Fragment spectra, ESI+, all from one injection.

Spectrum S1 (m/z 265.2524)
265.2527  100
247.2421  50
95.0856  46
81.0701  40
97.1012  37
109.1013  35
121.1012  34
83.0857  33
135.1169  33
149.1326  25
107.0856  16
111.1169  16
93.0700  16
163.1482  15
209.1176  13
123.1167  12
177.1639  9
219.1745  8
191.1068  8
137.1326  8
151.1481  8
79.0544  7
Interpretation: Composition C18H33O+; not identified further. Likely class: Fatty Acyls. Eluted at 339 s.
Fragment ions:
265.2527 = C18H33O+ precursor
247.2421 = C18H31+
177.1639 = C13H21+
163.1482 = C12H19+
151.1481 = C11H19+
149.1326 = C11H17+
137.1326 = C10H17+
135.1169 = C10H15+
123.1167 = C9H15+
121.1012 = C9H13+
111.1169 = C8H15+
109.1013 = C8H13+
107.0856 = C8H11+
97.1012 = C7H13+
95.0856 = C7H11+
93.0700 = C7H9+
83.0857 = C6H11+
81.0701 = C6H9+
79.0544 = C6H7+

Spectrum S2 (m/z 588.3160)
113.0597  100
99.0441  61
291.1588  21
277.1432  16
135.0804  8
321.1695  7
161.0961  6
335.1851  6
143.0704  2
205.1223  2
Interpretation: Level 3: related to the [M+NH4]+ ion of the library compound, C=C(C)C(=O)OCCOCCOCCOc1ccc(C(C)(C)c2ccc(OCCOCCOCCOC(=O)C(=C)C)cc2)cc1, with -C3H6O (-58.0419 Da). Ion C32H46NO9+, neutral C32H42O9. The formula is firmer than the structure. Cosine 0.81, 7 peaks. Eluted at 341 s.
Fragment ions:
335.1851 = C19H27O5+
321.1695 = C18H25O5+
291.1588 = C17H23O4+
277.1432 = C16H21O4+
205.1223 = C13H17O2+
161.0961 = C11H13O+
135.0804 = C9H11O+
113.0597 = C6H9O2+
99.0441 = C5H7O2+

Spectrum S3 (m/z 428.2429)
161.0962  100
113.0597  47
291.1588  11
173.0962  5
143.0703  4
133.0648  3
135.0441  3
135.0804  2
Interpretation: Composition C25H34NO5+; not identified further. Likely class: Benzene and substituted derivatives. Eluted at 342 s.
Fragment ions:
291.1588 = C17H23O4+
173.0962 = C12H13O+
161.0962 = C11H13O+
143.0703 = C7H11O3+
113.0597 = C6H9O2+

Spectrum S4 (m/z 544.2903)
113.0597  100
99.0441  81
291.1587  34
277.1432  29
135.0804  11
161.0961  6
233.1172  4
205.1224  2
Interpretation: C30H42NO8+; most likely C30H38O8 as [M+NH4]+. No structure assigned. Likely class: Benzene and substituted derivatives. Eluted at 343 s.
Fragment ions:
291.1587 = C17H23O4+
277.1432 = C16H21O4+
233.1172 = C14H17O3+
161.0961 = C11H13O+
135.0804 = C9H11O+
113.0597 = C6H9O2+
99.0441 = C5H7O2+
Ranked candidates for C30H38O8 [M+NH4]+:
C=CC(=O)OCCOCCOc1ccc(C(C)(C)c2ccc(OCCOCCOC(=O)C(=C)C)cc2)cc1 (in silico): 14%
C=CC(=O)OCCCOCCOc1ccc(C(C)(C)c2ccc(OCCOCCOC(=O)C=C)cc2)cc1 (in silico): 4%
none of these: 82%

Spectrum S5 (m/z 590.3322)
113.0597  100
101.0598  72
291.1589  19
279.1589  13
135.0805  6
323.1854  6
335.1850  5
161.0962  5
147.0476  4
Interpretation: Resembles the [M+NH4]+ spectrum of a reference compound (C=C(C)C(=O)OCCOCCOCCOc1ccc(C(C)(C)c2ccc(OCCOCCOCCOC(=O)C(=C)C)cc2)cc1, m/z 646.3586); the precursor differs by -C3H4O. That gives C32H44O9 ([M+NH4]+). The formula is firmer than the structure. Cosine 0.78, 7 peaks. Eluted at 344 s.
Fragment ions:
335.1850 = C19H27O5+
323.1854 = C18H27O5+
291.1589 = C17H23O4+
279.1589 = C16H23O4+
161.0962 = C11H13O+
135.0805 = C9H11O+
113.0597 = C6H9O2+
101.0598 = C5H9O2+

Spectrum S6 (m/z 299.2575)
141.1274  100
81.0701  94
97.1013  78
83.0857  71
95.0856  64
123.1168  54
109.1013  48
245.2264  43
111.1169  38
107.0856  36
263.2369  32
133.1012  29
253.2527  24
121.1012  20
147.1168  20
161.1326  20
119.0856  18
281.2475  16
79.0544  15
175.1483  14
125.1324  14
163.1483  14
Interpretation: Composition C18H35O3+; not identified further. Eluted at 348 s.
Fragment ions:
281.2475 = C18H33O2+
263.2369 = C18H31O+
253.2527 = C17H33O+
245.2264 = C18H29+
163.1483 = C12H19+
161.1326 = C12H17+
147.1168 = C11H15+
141.1274 = C9H17O+
133.1012 = C10H13+
125.1324 = C9H17+
123.1168 = C9H15+
121.1012 = C9H13+
119.0856 = C9H11+
111.1169 = C8H15+
109.1013 = C8H13+
107.0856 = C8H11+
97.1013 = C7H13+
95.0856 = C7H11+
83.0857 = C6H11+
81.0701 = C6H9+
79.0544 = C6H7+

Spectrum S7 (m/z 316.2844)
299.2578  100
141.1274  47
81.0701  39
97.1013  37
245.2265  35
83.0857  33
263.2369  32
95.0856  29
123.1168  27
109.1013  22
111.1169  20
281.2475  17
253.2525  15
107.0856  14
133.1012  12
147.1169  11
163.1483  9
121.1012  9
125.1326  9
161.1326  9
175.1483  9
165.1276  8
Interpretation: Composition C18H38NO3+; not identified further. Likely class: Fatty Acyls. Eluted at 349 s.
Fragment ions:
299.2578 = C18H35O3+
281.2475 = C18H33O2+
263.2369 = C18H31O+
253.2525 = C17H33O+
245.2265 = C18H29+
165.1276 = C11H17O+
163.1483 = C12H19+
161.1326 = C12H17+
147.1169 = C11H15+
141.1274 = C9H17O+
133.1012 = C10H13+
125.1326 = C9H17+
123.1168 = C9H15+
121.1012 = C9H13+
111.1169 = C8H15+
109.1013 = C8H13+
107.0856 = C8H11+
97.1013 = C7H13+
95.0856 = C7H11+
83.0857 = C6H11+
81.0701 = C6H9+

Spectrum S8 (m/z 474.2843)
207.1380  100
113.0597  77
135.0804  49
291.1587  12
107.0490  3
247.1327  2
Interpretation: C27H40NO6+; most likely C27H36O6 as [M+NH4]+. No structure assigned. Likely class: Benzene and substituted derivatives. Eluted at 349 s.
Fragment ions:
291.1587 = C17H23O4+
207.1380 = C13H19O2+
135.0804 = C9H11O+
113.0597 = C6H9O2+
Ranked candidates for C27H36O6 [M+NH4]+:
C=C(C)C(=O)OCCOCCOc1ccc(C(C)(C)c2ccc(OCCOCC)cc2)cc1 (in silico): 12%
none of these: 88%

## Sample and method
Organism or sample type: Homo sapiens
Instrument: Q Exactive
Sample: extract: methanol-water (1:1); material: tooth powder; method: C18 reverse phase, ESI positive, Q Exactive; clinical group: no disease reported
Study: phase2 1000 teeth
